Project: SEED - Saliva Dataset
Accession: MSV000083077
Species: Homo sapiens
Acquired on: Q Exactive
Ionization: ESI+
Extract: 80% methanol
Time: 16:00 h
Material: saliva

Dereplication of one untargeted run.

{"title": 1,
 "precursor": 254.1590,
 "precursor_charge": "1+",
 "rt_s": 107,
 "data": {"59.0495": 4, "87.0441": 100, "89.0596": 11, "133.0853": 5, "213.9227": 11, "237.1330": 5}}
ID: Ion C10H24NO6+, likely [M+NH4]+ of C10H20O6; structure open. Estimated probability 0.99.
Fragment ions: m/z 87.0441 C4H7O2+ (loss of C6H17NO4); m/z 89.0596 C4H9O2+ (loss of C6H15NO4); m/z 133.0853 C6H13O3+ (loss of C4H11NO3); m/z 237.1330 C10H21O6+ (loss of NH3)

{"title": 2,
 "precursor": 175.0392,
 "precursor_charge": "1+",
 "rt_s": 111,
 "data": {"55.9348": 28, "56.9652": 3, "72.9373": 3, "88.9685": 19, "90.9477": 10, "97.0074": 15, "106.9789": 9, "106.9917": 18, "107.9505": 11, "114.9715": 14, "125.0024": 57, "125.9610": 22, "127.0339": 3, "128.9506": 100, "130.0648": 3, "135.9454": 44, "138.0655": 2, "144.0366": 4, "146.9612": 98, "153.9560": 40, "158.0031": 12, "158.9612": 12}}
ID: No confident match or formula.

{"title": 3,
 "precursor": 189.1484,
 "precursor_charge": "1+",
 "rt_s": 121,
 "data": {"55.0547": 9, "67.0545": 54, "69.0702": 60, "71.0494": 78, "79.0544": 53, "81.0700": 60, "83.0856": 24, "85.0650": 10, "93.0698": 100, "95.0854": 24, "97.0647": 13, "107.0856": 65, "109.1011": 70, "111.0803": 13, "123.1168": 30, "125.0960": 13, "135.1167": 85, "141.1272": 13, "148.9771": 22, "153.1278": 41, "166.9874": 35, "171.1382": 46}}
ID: Ion C10H21O3+, likely [M+H]+ of C10H20O3; structure open. Estimated probability 0.96.
Fragment ions: m/z 55.0547 C4H7+ (loss of C6H14O3); m/z 67.0545 C5H7+ (loss of C5H14O3); m/z 69.0702 C5H9+ (loss of C5H12O3); m/z 71.0494 C4H7O+ (loss of C6H14O2); m/z 79.0544 C6H7+ (loss of C4H14O3); m/z 81.0700 C6H9+ (loss of C4H12O3); m/z 83.0856 C6H11+ (loss of C4H10O3); m/z 85.0650 C5H9O+ (loss of C5H12O2); m/z 93.0698 C7H9+ (loss of C3H12O3); m/z 95.0854 C7H11+ (loss of C3H10O3); m/z 97.0647 C6H9O+ (loss of C4H12O2); m/z 107.0856 C8H11+ (loss of C2H10O3); m/z 109.1011 C8H13+ (loss of C2H8O3); m/z 111.0803 C7H11O+ (loss of C3H10O2); m/z 123.1168 C9H15+ (loss of CH6O3); m/z 125.0960 C8H13O+ (loss of C2H8O2); m/z 135.1167 C10H15+ (loss of 3 H2O); m/z 141.1272 C9H17O+ (loss of CH4O2); m/z 153.1278 C10H17O+ (loss of 2 H2O); m/z 171.1382 C10H19O2+ (loss of H2O)

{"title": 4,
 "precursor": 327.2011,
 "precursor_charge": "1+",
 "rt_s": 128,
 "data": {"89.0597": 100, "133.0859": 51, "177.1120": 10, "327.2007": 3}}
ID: C14H30O8, seen as [M+H]+; assigned to heptaethylene glycol, OCCOCCOCCOCCOCCOCCOCCO. Estimated probability 0.97.
Fragment ions: m/z 89.0597 C4H9O2+ (*CCOCCO); m/z 133.0859 C6H13O3+ (*CCOCCOCCO); m/z 177.1120 C8H17O4+ (*CCOCCOCCOCCO); m/z 327.2007 C14H31O8+ precursor
Candidates for C14H30O8 [M+H]+, with the chance of each: heptaethylene glycol, OCCOCCOCCOCCOCCOCCOCCO (0.97); something else (0.03)

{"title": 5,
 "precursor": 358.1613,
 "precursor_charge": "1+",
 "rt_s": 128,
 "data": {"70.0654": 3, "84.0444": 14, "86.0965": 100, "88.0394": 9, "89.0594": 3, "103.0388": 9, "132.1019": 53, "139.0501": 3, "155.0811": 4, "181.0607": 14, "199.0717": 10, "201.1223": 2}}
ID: Ion C15H24N3O7+, likely [M+H]+ of C15H23N3O7; structure open. Estimated probability 0.91.
Fragment ions: m/z 84.0444 C4H6NO+; m/z 86.0965 C5H12N+; m/z 88.0394 C3H6NO2+; m/z 103.0388 C4H7O3+; m/z 132.1019 C6H14NO2+; m/z 155.0811 C7H11N2O2+; m/z 181.0607 C8H9N2O3+ (loss of C7H15NO4); m/z 199.0717 C8H11N2O4+ (loss of C7H13NO3)
Candidates for C15H23N3O7 [M+H]+, with the chance of each: CCC(C)C(NC(=O)C(CC(=O)O)NC(=O)C1CCC(=O)N1)C(=O)O (in silico) (0.14); something else (0.86)

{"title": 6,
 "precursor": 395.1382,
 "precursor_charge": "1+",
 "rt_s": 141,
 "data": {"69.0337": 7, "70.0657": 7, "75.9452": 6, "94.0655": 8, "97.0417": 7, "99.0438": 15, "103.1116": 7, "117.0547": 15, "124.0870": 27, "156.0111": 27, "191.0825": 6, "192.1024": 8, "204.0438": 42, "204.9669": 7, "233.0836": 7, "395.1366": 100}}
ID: Ion C17H23N4O5S+, likely [M+H]+ of C17H22N4O5S; structure open. Class: Benzene and substituted derivatives. Estimated probability 0.94.
Fragment ions: m/z 69.0337 C4H5O+; m/z 70.0657 C4H8N+; m/z 94.0655 C6H8N+; m/z 99.0438 C5H7O2+; m/z 103.1116 C6H15O+; m/z 117.0547 C5H9O3+; m/z 124.0870 C6H10N3+; m/z 156.0111 C6H6NO2S+; m/z 192.1024 C11H14NO2+; m/z 233.0836 C10H17O4S+ (loss of C7H6N4O); m/z 395.1366 C17H23N4O5S+ precursor

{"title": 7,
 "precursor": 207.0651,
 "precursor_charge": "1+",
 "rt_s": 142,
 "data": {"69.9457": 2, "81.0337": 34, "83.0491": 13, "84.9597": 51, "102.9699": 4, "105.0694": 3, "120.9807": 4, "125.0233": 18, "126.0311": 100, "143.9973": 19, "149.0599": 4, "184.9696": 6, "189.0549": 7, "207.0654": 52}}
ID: Ion C11H11O4+, likely [M+H]+ of C11H10O4; structure open. Estimated probability 0.90.
Fragment ions: m/z 81.0337 C5H5O+ (loss of C6H6O3); m/z 83.0491 C5H7O+ (loss of C6H4O3); m/z 125.0233 C6H5O3+ (loss of C5H6O); m/z 126.0311 C6H6O3+•; m/z 189.0549 C11H9O3+ (loss of H2O); m/z 207.0654 C11H11O4+ precursor
Candidates for C11H10O4 [M+H]+, with the chance of each: O=c1cc(CCc2ccco2)occ1O (in silico) (0.15); something else (0.85)

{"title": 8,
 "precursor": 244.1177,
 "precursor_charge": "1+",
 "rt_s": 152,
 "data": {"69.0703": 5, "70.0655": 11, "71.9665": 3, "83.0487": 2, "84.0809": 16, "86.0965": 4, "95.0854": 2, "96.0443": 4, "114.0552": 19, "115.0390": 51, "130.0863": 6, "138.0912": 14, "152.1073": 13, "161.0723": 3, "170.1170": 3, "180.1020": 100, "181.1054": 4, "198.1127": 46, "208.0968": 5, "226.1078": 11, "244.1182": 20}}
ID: Ion C11H18NO5+, likely [M+H]+ of C11H17NO5; structure open. Estimated probability 0.73.
Fragment ions: m/z 69.0703 C5H9+ (loss of C6H9NO5); m/z 70.0655 C4H8N+ (loss of C7H10O5); m/z 84.0809 C5H10N+ (loss of C6H8O5); m/z 96.0443 C5H6NO+ (loss of C6H12O4); m/z 114.0552 C5H8NO2+ (loss of C6H10O3); m/z 115.0390 C5H7O3+ (loss of C6H11NO2); m/z 130.0863 C6H12NO2+ (loss of C5H6O3); m/z 138.0912 C8H12NO+ (loss of C3H6O4); m/z 152.1073 C9H14NO+ (loss of C2H4O4); m/z 180.1020 C10H14NO2+ (loss of CH2O2 + H2O); m/z 198.1127 C10H16NO3+ (loss of CH2O2); m/z 208.0968 C11H14NO3+ (loss of 2 H2O); m/z 226.1078 C11H16NO4+ (loss of H2O); m/z 244.1182 C11H18NO5+ precursor
Candidates for C11H17NO5 [M+H]+, with the chance of each: 1-(4-carboxybutanoylamino)cyclopentane-1-carboxylic acid, O=C(O)CCCC(=O)NC1(C(=O)O)CCCC1 (0.28); something else (0.72)

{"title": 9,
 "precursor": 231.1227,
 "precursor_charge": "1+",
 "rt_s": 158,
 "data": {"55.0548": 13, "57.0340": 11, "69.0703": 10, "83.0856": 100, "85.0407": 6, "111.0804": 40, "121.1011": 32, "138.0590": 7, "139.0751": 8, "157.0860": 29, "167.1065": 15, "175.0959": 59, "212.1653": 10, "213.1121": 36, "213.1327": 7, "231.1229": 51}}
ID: Ion C11H19O5+, likely [M+H]+ of C11H18O5; structure open. Estimated probability 0.85.
Fragment ions: m/z 55.0548 C4H7+ (loss of C7H12O5); m/z 57.0340 C3H5O+ (loss of C8H14O4); m/z 69.0703 C5H9+ (loss of C6H10O5); m/z 83.0856 C6H11+ (loss of C5H8O5); m/z 111.0804 C7H11O+ (loss of C4H8O4); m/z 121.1011 C9H13+ (loss of C2H6O5); m/z 139.0751 C8H11O2+ (loss of C3H8O3); m/z 157.0860 C8H13O3+ (loss of C3H6O2); m/z 167.1065 C10H15O2+ (loss of CH2O2 + H2O); m/z 175.0959 C8H15O4+ (loss of C3H4O); m/z 213.1121 C11H17O4+ (loss of H2O); m/z 231.1229 C11H19O5+ precursor
Candidates for C11H18O5 [M+H]+, with the chance of each: 8-(oxiran-2-ylmethoxy)-8-oxooctanoic acid, O=C(O)CCCCCCC(=O)OCC1CO1 (0.28); something else (0.72)

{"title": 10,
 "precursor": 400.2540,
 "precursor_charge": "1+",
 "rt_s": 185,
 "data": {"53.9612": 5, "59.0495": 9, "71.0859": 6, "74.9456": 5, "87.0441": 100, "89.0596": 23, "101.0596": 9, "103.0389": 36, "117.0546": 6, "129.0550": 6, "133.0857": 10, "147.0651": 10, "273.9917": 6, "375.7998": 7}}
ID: Ion C17H38NO9+, likely [M+NH4]+ of C17H34O9; structure open. Estimated probability 0.94.
Fragment ions: m/z 59.0495 C3H7O+; m/z 71.0859 C5H11+; m/z 87.0441 C4H7O2+; m/z 89.0596 C4H9O2+; m/z 101.0596 C5H9O2+; m/z 103.0389 C4H7O3+; m/z 117.0546 C5H9O3+; m/z 129.0550 C6H9O3+; m/z 133.0857 C6H13O3+; m/z 147.0651 C6H11O4+
Candidates for C17H34O9 [M+NH4]+, with the chance of each: COCCOCCOCCOCCOCCOCCOCCC(=O)OC (0.16); CCOC(=O)CCOCCOCCOCCOCCOCCOCCO (0.12); something else (0.72)

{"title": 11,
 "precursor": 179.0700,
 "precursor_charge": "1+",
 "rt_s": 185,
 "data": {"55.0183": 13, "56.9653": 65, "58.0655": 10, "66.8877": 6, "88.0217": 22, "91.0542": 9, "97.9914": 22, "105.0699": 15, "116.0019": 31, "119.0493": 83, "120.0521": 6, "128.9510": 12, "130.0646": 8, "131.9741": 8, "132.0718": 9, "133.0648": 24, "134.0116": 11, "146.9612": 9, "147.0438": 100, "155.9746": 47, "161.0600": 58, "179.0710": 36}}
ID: Ion C10H11O3+, likely [M+H]+ of C10H10O3; structure open. Estimated probability 0.92.
Fragment ions: m/z 55.0183 C3H3O+ (loss of C7H8O2); m/z 91.0542 C7H7+ (loss of C3H4O3); m/z 105.0699 C8H9+ (loss of C2H2O3); m/z 119.0493 C8H7O+ (loss of C2H4O2); m/z 133.0648 C9H9O+ (loss of CH2O2); m/z 147.0438 C9H7O2+ (loss of CH4O); m/z 161.0600 C10H9O2+ (loss of H2O); m/z 179.0710 C10H11O3+ precursor
Candidates for C10H10O3 [M+H]+, with the chance of each: Coniferyl aldehyde, COc1cc(C=CC=O)ccc1O (0.21); 3-(3-hydroxy-4-methoxyphenyl)prop-2-enal, COc1ccc(C=CC=O)cc1O (0.06); Methyl 4-hydroxycinnamate, COC(=O)C=Cc1ccc(O)cc1 (0.03); something else (0.70)

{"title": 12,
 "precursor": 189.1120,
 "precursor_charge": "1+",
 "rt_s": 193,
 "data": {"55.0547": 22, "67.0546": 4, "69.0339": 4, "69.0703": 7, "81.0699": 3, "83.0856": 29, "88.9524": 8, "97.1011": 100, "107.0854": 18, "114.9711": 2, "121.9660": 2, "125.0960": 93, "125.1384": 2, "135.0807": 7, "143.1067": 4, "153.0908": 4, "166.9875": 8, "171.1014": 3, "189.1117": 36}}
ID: Level 2: Azelaic acid | C9H16O4 | [M+H]+ | O=C(O)CCCCCCCC(=O)O.
Fragment ions: m/z 55.0547 C4H7+ (loss of C5H10O4); m/z 67.0546 C5H7+ (loss of C4H10O4); m/z 69.0339 C4H5O+ (loss of C5H12O3); m/z 69.0703 C5H9+ (loss of C4H8O4); m/z 81.0699 C6H9+ (loss of C3H8O4); m/z 83.0856 C6H11+ (loss of C3H6O4); m/z 97.1011 C7H13+ (loss of C2H4O4); m/z 107.0854 C8H11+ (loss of CH6O4); m/z 125.0960 C8H13O+ (loss of CH2O2 + H2O); m/z 135.0807 C9H11O+ (loss of 3 H2O); m/z 143.1067 C8H15O2+ (loss of CH2O2); m/z 153.0908 C9H13O2+ (loss of 2 H2O); m/z 171.1014 C9H15O3+ (loss of H2O); m/z 189.1117 C9H17O4+ precursor

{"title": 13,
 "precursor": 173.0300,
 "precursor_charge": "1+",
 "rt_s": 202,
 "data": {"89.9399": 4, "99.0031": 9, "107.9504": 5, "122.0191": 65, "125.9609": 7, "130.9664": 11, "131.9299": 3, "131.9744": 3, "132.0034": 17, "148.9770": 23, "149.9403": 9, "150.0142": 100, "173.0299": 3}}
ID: No annotation.

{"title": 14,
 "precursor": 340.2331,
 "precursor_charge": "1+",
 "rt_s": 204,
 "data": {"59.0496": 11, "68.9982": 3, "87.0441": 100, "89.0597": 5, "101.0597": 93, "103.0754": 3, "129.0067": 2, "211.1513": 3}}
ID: Ion C15H34NO7+, likely [M+NH4]+ of C15H30O7; structure open. Estimated probability 0.98.
Fragment ions: m/z 59.0496 C3H7O+; m/z 87.0441 C4H7O2+; m/z 89.0597 C4H9O2+; m/z 101.0597 C5H9O2+

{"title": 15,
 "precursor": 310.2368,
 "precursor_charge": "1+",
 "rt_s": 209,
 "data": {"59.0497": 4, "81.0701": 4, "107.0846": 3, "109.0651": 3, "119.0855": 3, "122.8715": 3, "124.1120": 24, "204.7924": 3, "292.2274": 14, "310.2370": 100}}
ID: Composition C18H32NO3+; not identified further. Estimated probability 0.97.
Fragment ions: m/z 59.0497 C3H7O+; m/z 81.0701 C6H9+; m/z 107.0846 C8H11+; m/z 109.0651 C7H9O+; m/z 119.0855 C9H11+ (loss of C9H21NO3); m/z 124.1120 C8H14N+ (loss of C10H18O3); m/z 292.2274 C18H30NO2+ (loss of H2O); m/z 310.2370 C18H32NO3+ precursor

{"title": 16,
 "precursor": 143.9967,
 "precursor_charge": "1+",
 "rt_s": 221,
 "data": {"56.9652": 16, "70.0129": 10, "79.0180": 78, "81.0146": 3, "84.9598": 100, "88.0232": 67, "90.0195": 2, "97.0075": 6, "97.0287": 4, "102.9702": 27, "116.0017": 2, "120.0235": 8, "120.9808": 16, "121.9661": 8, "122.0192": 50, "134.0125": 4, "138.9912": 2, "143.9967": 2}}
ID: Unassigned.

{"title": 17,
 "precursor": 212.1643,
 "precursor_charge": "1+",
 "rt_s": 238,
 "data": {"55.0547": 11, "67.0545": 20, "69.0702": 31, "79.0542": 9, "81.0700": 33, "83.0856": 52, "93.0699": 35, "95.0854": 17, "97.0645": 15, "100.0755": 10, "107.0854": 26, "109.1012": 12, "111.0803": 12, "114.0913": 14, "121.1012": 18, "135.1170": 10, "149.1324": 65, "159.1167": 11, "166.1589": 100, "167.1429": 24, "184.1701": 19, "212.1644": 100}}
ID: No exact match. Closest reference: Dodecanedioic acid, O=C(O)CCCCCCCCCCC(=O)O ([M+H-H2O]+ 213.1485), shifted by -0.9840 (+HN -O). (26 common, 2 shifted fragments) Ion formula C12H22NO2+. The formula is firmer than the structure.
Fragment ions: m/z 55.0547 C4H7+ (loss of C8H15NO2); m/z 67.0545 C5H7+ (loss of C7H15NO2); m/z 69.0702 C5H9+ (loss of C7H13NO2); m/z 79.0542 C6H7+ (loss of C6H15NO2); m/z 81.0700 C6H9+ (loss of C6H13NO2); m/z 83.0856 C6H11+ (loss of C6H11NO2); m/z 93.0699 C7H9+ (loss of C5H13NO2); m/z 95.0854 C7H11+ (loss of C5H11NO2); m/z 97.0645 C6H9O+ (loss of C6H13NO); m/z 107.0854 C8H11+ (loss of C4H11NO2); m/z 109.1012 C8H13+ (loss of C4H9NO2); m/z 111.0803 C7H11O+ (loss of C5H11NO); m/z 114.0913 C6H12NO+ (loss of C6H10O); m/z 121.1012 C9H13+ (loss of C3H9NO2); m/z 135.1170 C10H15+ (loss of C2H7NO2); m/z 149.1324 C11H17+ (loss of CH5NO2); m/z 159.1167 C12H15+ (loss of 2 H2O + NH3); m/z 166.1589 C11H20N+ (loss of CH2O2); m/z 167.1429 C11H19O+ (loss of CH3NO); m/z 212.1644 C12H22NO2+ precursor

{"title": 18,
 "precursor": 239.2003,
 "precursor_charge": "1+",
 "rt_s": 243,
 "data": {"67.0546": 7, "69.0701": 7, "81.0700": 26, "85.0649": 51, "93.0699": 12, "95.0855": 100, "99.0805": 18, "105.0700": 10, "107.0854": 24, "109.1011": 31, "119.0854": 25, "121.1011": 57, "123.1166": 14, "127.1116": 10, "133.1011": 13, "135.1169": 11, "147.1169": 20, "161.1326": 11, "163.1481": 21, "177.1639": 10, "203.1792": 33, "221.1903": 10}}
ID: Ion C15H27O2+, likely [M+H]+ of C15H26O2; structure open. Estimated probability 0.95.
Fragment ions: m/z 67.0546 C5H7+ (loss of C10H20O2); m/z 69.0701 C5H9+ (loss of C10H18O2); m/z 81.0700 C6H9+ (loss of C9H18O2); m/z 85.0649 C5H9O+ (loss of C10H18O); m/z 93.0699 C7H9+ (loss of C8H18O2); m/z 95.0855 C7H11+ (loss of C8H16O2); m/z 99.0805 C6H11O+ (loss of C9H16O); m/z 105.0700 C8H9+ (loss of C7H18O2); m/z 107.0854 C8H11+ (loss of C7H16O2); m/z 109.1011 C8H13+ (loss of C7H14O2); m/z 119.0854 C9H11+ (loss of C6H16O2); m/z 121.1011 C9H13+ (loss of C6H14O2); m/z 123.1166 C9H15+ (loss of C6H12O2); m/z 127.1116 C8H15O+ (loss of C7H12O); m/z 135.1169 C10H15+ (loss of C5H12O2); m/z 161.1326 C12H17+ (loss of C3H10O2); m/z 163.1481 C12H19+ (loss of C3H8O2); m/z 177.1639 C13H21+ (loss of C2H6O2); m/z 203.1792 C15H23+ (loss of 2 H2O); m/z 221.1903 C15H25O+ (loss of H2O)

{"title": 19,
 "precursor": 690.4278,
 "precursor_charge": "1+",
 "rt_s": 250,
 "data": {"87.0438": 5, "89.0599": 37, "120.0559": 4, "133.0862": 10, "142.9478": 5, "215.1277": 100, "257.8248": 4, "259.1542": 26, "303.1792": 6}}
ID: Ion C31H64NO15+, likely [M+NH4]+ of C31H60O15; structure open. Estimated probability 0.97.
Fragment ions: m/z 87.0438 C4H7O2+; m/z 89.0599 C4H9O2+; m/z 133.0862 C6H13O3+; m/z 215.1277 C11H19O4+; m/z 259.1542 C13H23O5+; m/z 303.1792 C15H27O6+
Candidates for C31H60O15 [M+NH4]+, with the chance of each: O=C(O)CCCCCCCC(=O)OCCOCCOCCOCCOCCOCCOCCOCCOCCOCCOCCO (in silico) (0.20); something else (0.80)

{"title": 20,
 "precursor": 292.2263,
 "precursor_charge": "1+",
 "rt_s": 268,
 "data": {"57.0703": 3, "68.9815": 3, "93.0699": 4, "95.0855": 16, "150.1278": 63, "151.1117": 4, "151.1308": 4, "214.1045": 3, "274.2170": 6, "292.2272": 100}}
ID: Best ion formula, uncertain: C18H30NO2+. Estimated probability 0.73.
Fragment ions: m/z 57.0703 C4H9+; m/z 93.0699 C7H9+ (loss of C11H21NO2); m/z 95.0855 C7H11+ (loss of C11H19NO2); m/z 150.1278 C10H16N+ (loss of C8H14O2); m/z 151.1117 C10H15O+ (loss of C8H15NO); m/z 274.2170 C18H28NO+ (loss of H2O); m/z 292.2272 C18H30NO2+ precursor

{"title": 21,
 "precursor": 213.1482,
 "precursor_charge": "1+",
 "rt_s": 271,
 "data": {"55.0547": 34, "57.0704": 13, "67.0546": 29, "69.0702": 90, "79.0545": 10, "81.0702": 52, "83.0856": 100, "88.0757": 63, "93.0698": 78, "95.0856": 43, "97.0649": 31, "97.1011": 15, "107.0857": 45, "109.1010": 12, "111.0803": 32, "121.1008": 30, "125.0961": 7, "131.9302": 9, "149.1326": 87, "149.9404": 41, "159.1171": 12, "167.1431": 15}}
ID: C12H22O4, seen as [M+H-H2O]+. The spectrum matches Dodecanedioic acid, O=C(O)CCCCCCCCCCC(=O)O (MSI level 2). Lipid shorthand: FA 12:1;O2. Chain isomers are possible.
Fragment ions: m/z 55.0547 C4H7+ (loss of C8H14O3); m/z 57.0704 C4H9+ (loss of C8H12O3); m/z 67.0546 C5H7+ (loss of C7H14O3); m/z 69.0702 C5H9+ (loss of C7H12O3); m/z 79.0545 C6H7+ (loss of C6H14O3); m/z 81.0702 C6H9+ (loss of C6H12O3); m/z 83.0856 C6H11+ (loss of C6H10O3); m/z 93.0698 C7H9+ (loss of C5H12O3); m/z 95.0856 C7H11+ (loss of C5H10O3); m/z 97.0649 C6H9O+ (loss of C6H12O2); m/z 97.1011 C7H13+ (loss of C5H8O3); m/z 107.0857 C8H11+ (loss of C4H10O3); m/z 109.1010 C8H13+ (loss of C4H8O3); m/z 111.0803 C7H11O+ (loss of C5H10O2); m/z 121.1008 C9H13+ (loss of C3H8O3); m/z 125.0961 C8H13O+ (loss of C4H8O2); m/z 149.1326 C11H17+ (loss of CH2O2 + H2O); m/z 159.1171 C12H15+ (loss of 3 H2O); m/z 167.1431 C11H19O+ (loss of CH2O2)

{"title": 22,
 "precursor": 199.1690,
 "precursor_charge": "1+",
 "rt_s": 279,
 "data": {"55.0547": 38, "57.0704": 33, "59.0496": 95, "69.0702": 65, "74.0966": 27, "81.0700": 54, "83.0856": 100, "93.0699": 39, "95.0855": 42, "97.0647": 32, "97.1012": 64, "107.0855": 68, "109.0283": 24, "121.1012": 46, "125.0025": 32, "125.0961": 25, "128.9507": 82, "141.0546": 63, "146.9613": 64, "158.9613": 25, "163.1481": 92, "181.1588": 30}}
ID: Composition C12H23O2+; not identified further. Estimated probability 1.00.
Fragment ions: m/z 55.0547 C4H7+ (loss of C8H16O2); m/z 57.0704 C4H9+ (loss of C8H14O2); m/z 59.0496 C3H7O+ (loss of C9H16O); m/z 69.0702 C5H9+ (loss of C7H14O2); m/z 81.0700 C6H9+ (loss of C6H14O2); m/z 83.0856 C6H11+ (loss of C6H12O2); m/z 93.0699 C7H9+ (loss of C5H14O2); m/z 95.0855 C7H11+ (loss of C5H12O2); m/z 97.0647 C6H9O+ (loss of C6H14O); m/z 97.1012 C7H13+ (loss of C5H10O2); m/z 107.0855 C8H11+ (loss of C4H12O2); m/z 121.1012 C9H13+ (loss of C3H10O2); m/z 125.0961 C8H13O+ (loss of C4H10O); m/z 163.1481 C12H19+ (loss of 2 H2O); m/z 181.1588 C12H21O+ (loss of H2O)

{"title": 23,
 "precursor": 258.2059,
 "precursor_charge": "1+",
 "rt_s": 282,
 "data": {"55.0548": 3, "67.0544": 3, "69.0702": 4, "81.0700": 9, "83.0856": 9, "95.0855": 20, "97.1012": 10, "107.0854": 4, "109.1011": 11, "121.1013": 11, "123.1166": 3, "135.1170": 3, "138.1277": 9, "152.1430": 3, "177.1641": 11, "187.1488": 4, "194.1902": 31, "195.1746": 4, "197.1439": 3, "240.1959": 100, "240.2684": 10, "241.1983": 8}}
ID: Ion C14H28NO3+, likely [M+H]+ of C14H27NO3; structure open. Estimated probability 0.97.
Fragment ions: m/z 69.0702 C5H9+ (loss of C9H19NO3); m/z 81.0700 C6H9+ (loss of C8H19NO3); m/z 83.0856 C6H11+ (loss of C8H17NO3); m/z 95.0855 C7H11+ (loss of C7H17NO3); m/z 97.1012 C7H13+ (loss of C7H15NO3); m/z 107.0854 C8H11+ (loss of C6H17NO3); m/z 109.1011 C8H13+ (loss of C6H15NO3); m/z 121.1013 C9H13+ (loss of C5H15NO3); m/z 138.1277 C9H16N+ (loss of C5H12O3); m/z 177.1641 C13H21+ (loss of CH7NO3); m/z 194.1902 C13H24N+ (loss of CH2O2 + H2O); m/z 195.1746 C13H23O+ (loss of CH5NO2); m/z 240.1959 C14H26NO2+ (loss of H2O)
Candidates for C14H27NO3 [M+H]+, with the chance of each: 14-amino-14-oxotetradecanoic acid, NC(=O)CCCCCCCCCCCCC(=O)O (in silico) (0.12); 14-amino-7-oxotetradecanoic acid, NCCCCCCCC(=O)CCCCCC(=O)O (0.06); something else (0.82)

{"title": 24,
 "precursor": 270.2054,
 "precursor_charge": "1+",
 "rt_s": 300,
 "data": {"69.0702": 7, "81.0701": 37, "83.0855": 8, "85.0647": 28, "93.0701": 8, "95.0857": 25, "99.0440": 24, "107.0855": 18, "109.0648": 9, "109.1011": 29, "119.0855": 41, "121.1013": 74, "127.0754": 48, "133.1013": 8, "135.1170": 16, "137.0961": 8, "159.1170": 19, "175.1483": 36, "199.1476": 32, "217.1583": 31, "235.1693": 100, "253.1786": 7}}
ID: Ion C15H28NO3+, likely [M+NH4]+ of C15H24O3; structure open. Estimated probability 0.95.
Fragment ions: m/z 69.0702 C5H9+; m/z 81.0701 C6H9+ (loss of C9H19NO3); m/z 83.0855 C6H11+ (loss of C9H17NO3); m/z 85.0647 C5H9O+ (loss of C10H19NO2); m/z 93.0701 C7H9+ (loss of C8H19NO3); m/z 95.0857 C7H11+ (loss of C8H17NO3); m/z 99.0440 C5H7O2+ (loss of C10H21NO); m/z 107.0855 C8H11+ (loss of C7H17NO3); m/z 109.0648 C7H9O+ (loss of C8H19NO2); m/z 109.1011 C8H13+ (loss of C7H15NO3); m/z 119.0855 C9H11+ (loss of C6H17NO3); m/z 121.1013 C9H13+ (loss of C6H15NO3); m/z 127.0754 C7H11O2+ (loss of C8H17NO); m/z 133.1013 C10H13+ (loss of C5H15NO3); m/z 135.1170 C10H15+ (loss of C5H13NO3); m/z 137.0961 C9H13O+ (loss of C6H15NO2); m/z 159.1170 C12H15+ (loss of C3H13NO3); m/z 175.1483 C13H19+ (loss of C2H9NO3); m/z 199.1476 C15H19+ (loss of H9NO3); m/z 217.1583 C15H21O+ (loss of 2 H2O + NH3); m/z 235.1693 C15H23O2+ (loss of H2O + NH3)

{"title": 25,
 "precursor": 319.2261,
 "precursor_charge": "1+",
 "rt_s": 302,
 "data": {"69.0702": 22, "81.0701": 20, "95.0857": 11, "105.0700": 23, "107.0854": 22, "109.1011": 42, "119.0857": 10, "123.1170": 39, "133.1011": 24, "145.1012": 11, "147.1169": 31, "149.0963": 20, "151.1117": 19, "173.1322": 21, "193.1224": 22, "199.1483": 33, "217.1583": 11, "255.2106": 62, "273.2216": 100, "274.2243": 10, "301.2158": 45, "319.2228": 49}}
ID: Composition C20H31O3+; not identified further. Estimated probability 1.00.
Fragment ions: m/z 69.0702 C5H9+; m/z 81.0701 C6H9+; m/z 95.0857 C7H11+; m/z 105.0700 C8H9+; m/z 107.0854 C8H11+; m/z 109.1011 C8H13+; m/z 119.0857 C9H11+; m/z 123.1170 C9H15+ (loss of C11H16O3); m/z 133.1011 C10H13+ (loss of C10H18O3); m/z 145.1012 C11H13+ (loss of C9H18O3); m/z 147.1169 C11H15+ (loss of C9H16O3); m/z 149.0963 C10H13O+ (loss of C10H18O2); m/z 151.1117 C10H15O+ (loss of C10H16O2); m/z 173.1322 C13H17+ (loss of C7H14O3); m/z 193.1224 C12H17O2+ (loss of C8H14O); m/z 199.1483 C15H19+ (loss of C5H12O3); m/z 217.1583 C15H21O+ (loss of C5H10O2); m/z 255.2106 C19H27+ (loss of CH2O2 + H2O); m/z 273.2216 C19H29O+ (loss of CH2O2); m/z 301.2158 C20H29O2+ (loss of H2O)
